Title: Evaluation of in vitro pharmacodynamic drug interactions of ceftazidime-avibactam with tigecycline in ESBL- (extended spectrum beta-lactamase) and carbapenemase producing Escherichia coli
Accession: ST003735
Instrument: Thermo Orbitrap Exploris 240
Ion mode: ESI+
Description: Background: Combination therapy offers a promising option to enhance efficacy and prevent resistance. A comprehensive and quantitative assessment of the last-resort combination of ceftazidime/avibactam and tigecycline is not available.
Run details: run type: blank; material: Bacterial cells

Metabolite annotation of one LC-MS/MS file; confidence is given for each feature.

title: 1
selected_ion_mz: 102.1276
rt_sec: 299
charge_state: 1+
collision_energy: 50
60.081  999 "C3H10N+ (loss of C3H6)"
102.128  925 "precursor"
56.050  566
43.054  434 "C3H7+ (loss of C3H9N)"
67.078  224
80.068  194
The ion is C6H16N+. Likely class: Organonitrogen compounds.

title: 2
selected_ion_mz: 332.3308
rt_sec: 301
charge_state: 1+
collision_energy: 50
91.054  999 "C7H7+"
332.331  429 "precursor"
58.065  415 "C3H8N+"
240.268  235 "C16H34N+ (loss of C7H8)"
[M]+ of C23H42N: Benzyl-dimethyl-tetradecylammonium, CCCCCCCCCCCCCC[N+](C)(C)Cc1ccccc1, or an isomer much like it. Likely class: Benzene and substituted derivatives.
Chance of each structure for C23H42N [M]+: Benzyl-dimethyl-tetradecylammonium, CCCCCCCCCCCCCC[N+](C)(C)Cc1ccccc1, p=0.97; something else, p=0.03

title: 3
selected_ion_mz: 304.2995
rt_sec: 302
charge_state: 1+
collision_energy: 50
91.054  999 "C7H7+"
304.300  412 "precursor"
58.065  349 "C3H8N+"
212.237  250 "C14H30N+ (loss of C7H8)"
[M]+ of C21H38N: Benzododecinium, CCCCCCCCCCCC[N+](C)(C)Cc1ccccc1, or an isomer much like it. Likely class: Benzene and substituted derivatives.
Chance of each structure for C21H38N [M]+: Benzododecinium, CCCCCCCCCCCC[N+](C)(C)Cc1ccccc1, p=0.97; something else, p=0.03

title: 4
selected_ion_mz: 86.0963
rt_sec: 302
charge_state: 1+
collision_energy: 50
86.096  999 "precursor"
44.050  338 "C2H6N+ (loss of C3H6)"
69.070  154 "C5H9+ (loss of NH3)"
41.039  116 "C3H5+ (loss of C2H7N)"
43.988  70
The ion is C5H12N+. Possibly formed in the source.

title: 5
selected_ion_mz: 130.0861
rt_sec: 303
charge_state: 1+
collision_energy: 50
84.044  999 "C4H6NO+ (loss of C2H6O)"
84.081  469 "C5H10N+ (loss of CH2O2)"
Likely formula C6H11NO2 ([M+H]+, ion C6H12NO2+). Likely class: Carboxylic acids and derivatives.
Chance of each structure for C6H11NO2 [M+H]+: Pipecolic acid, O=C(O)C1CCCCN1, p=0.13; something else, p=0.87

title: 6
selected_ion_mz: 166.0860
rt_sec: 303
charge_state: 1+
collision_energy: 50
120.081  999 "C8H10N+ (loss of CH2O2)"
120.091  138
103.054  125 "C8H7+ (loss of CH5NO2)"
92.065  113
Likely formula C9H11NO2 ([M+H]+, ion C9H12NO2+).
Chance of each structure for C9H11NO2 [M+H]+: Phenylalanine, NC(Cc1ccccc1)C(=O)O, p=0.26; something else, p=0.74

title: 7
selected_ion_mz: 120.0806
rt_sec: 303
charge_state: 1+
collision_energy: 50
120.081  999 "precursor"
103.054  568 "C8H7+ (loss of NH3)"
56.049  380 "C3H6N+ (loss of C5H4)"
74.060  303
65.993  118
102.055  113
The ion is C8H10N+.

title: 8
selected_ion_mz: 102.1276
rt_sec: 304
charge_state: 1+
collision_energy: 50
102.128  999 "precursor"
60.081  603 "C3H10N+ (loss of C3H6)"
56.049  461
41.039  253 "C3H5+ (loss of C3H11N)"
43.054  154 "C3H7+ (loss of C3H9N)"
70.005  138
The ion is C6H16N+. Likely class: Organonitrogen compounds.

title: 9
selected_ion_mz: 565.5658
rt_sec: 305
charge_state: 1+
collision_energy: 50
310.311  999 "C20H40NO+"
282.280  738 "C18H36NO+"
95.057  305
121.912  265
87.013  254
The ion is C36H73N2O2+.
Chance of each structure for C36H72N2O2 [M+H]+: N-[2-(hexadecanoylamino)ethyl]octadecanamide, CCCCCCCCCCCCCCCCCC(=O)NCCNC(=O)CCCCCCCCCCCCCCC, p=0.26; N-[4-(hexadecanoylamino)butyl]hexadecanamide, CCCCCCCCCCCCCCCC(=O)NCCCCNC(=O)CCCCCCCCCCCCCCC, p=0.03; something else, p=0.71

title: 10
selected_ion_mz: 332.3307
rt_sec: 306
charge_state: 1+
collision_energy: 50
91.054  999 "C7H7+"
332.331  409 "precursor"
58.065  351 "C3H8N+"
240.269  254 "C16H34N+ (loss of C7H8)"
[M]+ of C23H42N: Benzyl-dimethyl-tetradecylammonium, CCCCCCCCCCCCCC[N+](C)(C)Cc1ccccc1, or an isomer much like it. Likely class: Benzene and substituted derivatives.
Chance of each structure for C23H42N [M]+: Benzyl-dimethyl-tetradecylammonium, CCCCCCCCCCCCCC[N+](C)(C)Cc1ccccc1, p=0.97; something else, p=0.03

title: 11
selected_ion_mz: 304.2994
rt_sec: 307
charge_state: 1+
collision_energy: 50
91.054  999 "C7H7+"
58.065  396 "C3H8N+"
304.300  322 "precursor"
212.237  210 "C14H30N+ (loss of C7H8)"
[M]+ of C21H38N: Benzododecinium, CCCCCCCCCCCC[N+](C)(C)Cc1ccccc1, or an isomer much like it. Likely class: Benzene and substituted derivatives.
Chance of each structure for C21H38N [M]+: Benzododecinium, CCCCCCCCCCCC[N+](C)(C)Cc1ccccc1, p=0.97; something else, p=0.03

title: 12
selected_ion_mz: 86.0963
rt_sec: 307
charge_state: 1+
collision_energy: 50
86.096  999 "precursor"
44.049  332 "C2H6N+ (loss of C3H6)"
41.038  123 "C3H5+ (loss of C2H7N)"
69.070  101 "C5H9+ (loss of NH3)"
45.975  55
The ion is C5H12N+. Possibly formed in the source.

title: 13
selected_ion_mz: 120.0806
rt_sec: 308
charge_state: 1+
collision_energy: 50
120.081  999 "precursor"
103.054  446 "C8H7+ (loss of NH3)"
74.060  336
56.049  190 "C3H6N+ (loss of C5H4)"
102.055  125
47.022  106
The ion is C8H10N+.

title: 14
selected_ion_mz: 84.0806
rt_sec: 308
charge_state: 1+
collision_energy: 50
84.081  999 "precursor"
56.049  434 "C3H6N+ (loss of C2H4)"
41.994  342
The ion is C5H10N+.

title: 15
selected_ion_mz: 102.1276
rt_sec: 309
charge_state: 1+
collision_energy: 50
102.128  999 "precursor"
60.081  813 "C3H10N+ (loss of C3H6)"
43.054  442 "C3H7+ (loss of C3H9N)"
56.050  425
47.921  224
The ion is C6H16N+. Likely class: Organonitrogen compounds.

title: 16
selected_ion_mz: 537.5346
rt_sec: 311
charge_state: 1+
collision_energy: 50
282.279  999 "C18H36NO+"
281.294  227
211.033  144
226.747  126
The ion is C34H69N2O2+.
Chance of each structure for C34H68N2O2 [M+H]+: N-[2-(hexadecanoylamino)ethyl]hexadecanamide, CCCCCCCCCCCCCCCC(=O)NCCNC(=O)CCCCCCCCCCCCCCC, p=0.26; 2-hexyl-N-[2-(2-hexyldecanoylamino)ethyl]decanamide, CCCCCCCCC(CCCCCC)C(=O)NCCNC(=O)C(CCCCCC)CCCCCCCC, p=0.05; something else, p=0.69

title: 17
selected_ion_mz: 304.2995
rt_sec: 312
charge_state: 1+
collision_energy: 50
91.054  999 "C7H7+"
304.300  439 "precursor"
58.065  339 "C3H8N+"
212.238  208 "C14H30N+ (loss of C7H8)"
The ion is C21H38N+. Likely class: Benzene and substituted derivatives.

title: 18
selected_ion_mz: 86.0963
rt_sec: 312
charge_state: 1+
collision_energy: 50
86.096  999 "precursor"
44.049  348 "C2H6N+ (loss of C3H6)"
69.070  134 "C5H9+ (loss of NH3)"
41.038  129 "C3H5+ (loss of C2H7N)"
58.941  90
43.905  84
The ion is C5H12N+. Possibly formed in the source.

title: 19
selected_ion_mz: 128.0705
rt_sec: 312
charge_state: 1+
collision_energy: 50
100.076  999 "C5H10NO+ (loss of CO)"
82.065  840 "C5H8N+ (loss of CH2O2)"
122.132  748
70.065  712 "C4H8N+ (loss of C2H2O2)"
122.872  539
128.070  449 "precursor"
71.069  412
The ion is C6H10NO2+.

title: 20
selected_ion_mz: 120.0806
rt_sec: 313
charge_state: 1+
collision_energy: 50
120.081  999 "precursor"
103.055  532 "C8H7+ (loss of NH3)"
74.060  341
56.050  242 "C3H6N+ (loss of C5H4)"
The ion is C8H10N+.

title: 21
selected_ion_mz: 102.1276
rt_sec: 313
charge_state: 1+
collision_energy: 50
102.128  999 "precursor"
60.081  646 "C3H10N+ (loss of C3H6)"
56.050  501
43.054  254 "C3H7+ (loss of C3H9N)"
The ion is C6H16N+. Likely class: Organonitrogen compounds.

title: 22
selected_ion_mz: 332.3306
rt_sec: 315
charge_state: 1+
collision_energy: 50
91.054  999 "C7H7+"
332.331  437 "precursor"
58.065  362 "C3H8N+"
240.268  247 "C16H34N+ (loss of C7H8)"
The ion is C23H42N+. Likely class: Benzene and substituted derivatives.

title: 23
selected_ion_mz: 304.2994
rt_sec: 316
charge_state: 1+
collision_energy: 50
91.054  999 "C7H7+"
58.065  423 "C3H8N+"
304.300  312 "precursor"
212.237  251 "C14H30N+ (loss of C7H8)"
[M]+ of C21H38N: Benzododecinium, CCCCCCCCCCCC[N+](C)(C)Cc1ccccc1, or an isomer much like it. Likely class: Benzene and substituted derivatives.
Chance of each structure for C21H38N [M]+: Benzododecinium, CCCCCCCCCCCC[N+](C)(C)Cc1ccccc1, p=0.97; something else, p=0.03

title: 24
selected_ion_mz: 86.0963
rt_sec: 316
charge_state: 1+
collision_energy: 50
86.096  999 "precursor"
44.049  352 "C2H6N+ (loss of C3H6)"
41.039  117 "C3H5+ (loss of C2H7N)"
53.004  84
69.070  79 "C5H9+ (loss of NH3)"
45.057  77
The ion is C5H12N+. Possibly formed in the source.

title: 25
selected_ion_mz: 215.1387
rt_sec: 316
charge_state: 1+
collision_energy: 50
70.065  999 "C4H8N+ (loss of C6H11NO3)"
138.016  103
177.026  90
131.869  88
The ion is C10H19N2O3+. Likely class: Carboxylic acids and derivatives.

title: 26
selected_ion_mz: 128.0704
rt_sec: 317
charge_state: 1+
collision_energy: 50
100.076  999 "C5H10NO+ (loss of CO)"
128.071  639 "precursor"
53.976  523
70.065  480 "C4H8N+ (loss of C2H2O2)"
The ion is C6H10NO2+.
Chance of each structure for C6H9NO2 [M+H]+: 4-hydroxy-1,5-dimethyl-2H-pyrrol-3-one, CC1=C(O)C(=O)CN1C, p=0.09; 2,3,3a,4,5,6a-hexahydrofuro[3,2-b]pyrrol-6-one, O=C1CNC2CCOC12, p=0.07; 6-ethenylmorpholin-3-one, C=CC1CNC(=O)CO1, p=0.05; something else, p=0.79

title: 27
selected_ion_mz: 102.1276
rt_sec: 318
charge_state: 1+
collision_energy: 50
102.128  999 "precursor"
60.081  644 "C3H10N+ (loss of C3H6)"
56.049  559
43.054  366 "C3H7+ (loss of C3H9N)"
58.029  201
The ion is C6H16N+. Likely class: Organonitrogen compounds.

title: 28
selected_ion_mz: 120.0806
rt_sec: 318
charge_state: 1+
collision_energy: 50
120.081  999 "precursor"
103.054  381 "C8H7+ (loss of NH3)"
56.049  294 "C3H6N+ (loss of C5H4)"
74.060  262
58.065  172
93.070  142 "C7H9+ (loss of HCN)"
102.091  93
70.012  72
The ion is C8H10N+. Possibly formed in the source.

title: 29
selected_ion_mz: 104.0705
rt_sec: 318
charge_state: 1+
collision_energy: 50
60.080  999 "C3H10N+ (loss of CO2)"
61.011  724
56.050  669 "C3H6N+ (loss of CH4O2)"
Likely formula C4H9NO2 ([M+H]+, ion C4H10NO2+).

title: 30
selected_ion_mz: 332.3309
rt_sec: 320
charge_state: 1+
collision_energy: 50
91.054  999 "C7H7+"
332.331  508 "precursor"
58.065  393 "C3H8N+"
240.268  242 "C16H34N+ (loss of C7H8)"
The ion is C23H42N+. Likely class: Benzene and substituted derivatives.

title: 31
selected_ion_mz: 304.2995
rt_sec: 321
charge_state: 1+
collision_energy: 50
91.054  999 "C7H7+"
58.065  386 "C3H8N+"
304.300  349 "precursor"
212.237  233 "C14H30N+ (loss of C7H8)"
The ion is C21H38N+. Likely class: Benzene and substituted derivatives.

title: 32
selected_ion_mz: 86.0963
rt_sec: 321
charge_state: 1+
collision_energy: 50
86.096  999 "precursor"
44.049  323 "C2H6N+ (loss of C3H6)"
41.038  88 "C3H5+ (loss of C2H7N)"
69.069  82 "C5H9+ (loss of NH3)"
43.054  75 "C3H7+ (loss of C2H5N)"
48.025  53
75.907  48
The ion is C5H12N+. Possibly formed in the source.

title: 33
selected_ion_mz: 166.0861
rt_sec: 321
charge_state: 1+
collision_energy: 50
120.081  999 "C8H10N+ phenylalanine immonium"
103.054  116 "C8H7+ (loss of CH5NO2)"
86.006  60
70.948  55
131.047  52
C9H11NO2, seen as [M+H]+; assigned to Phenylalanine, NC(Cc1ccccc1)C(=O)O. Likely class: Carboxylic acids and derivatives.
Chance of each structure for C9H11NO2 [M+H]+: Phenylalanine, NC(Cc1ccccc1)C(=O)O, p=0.93; something else, p=0.07
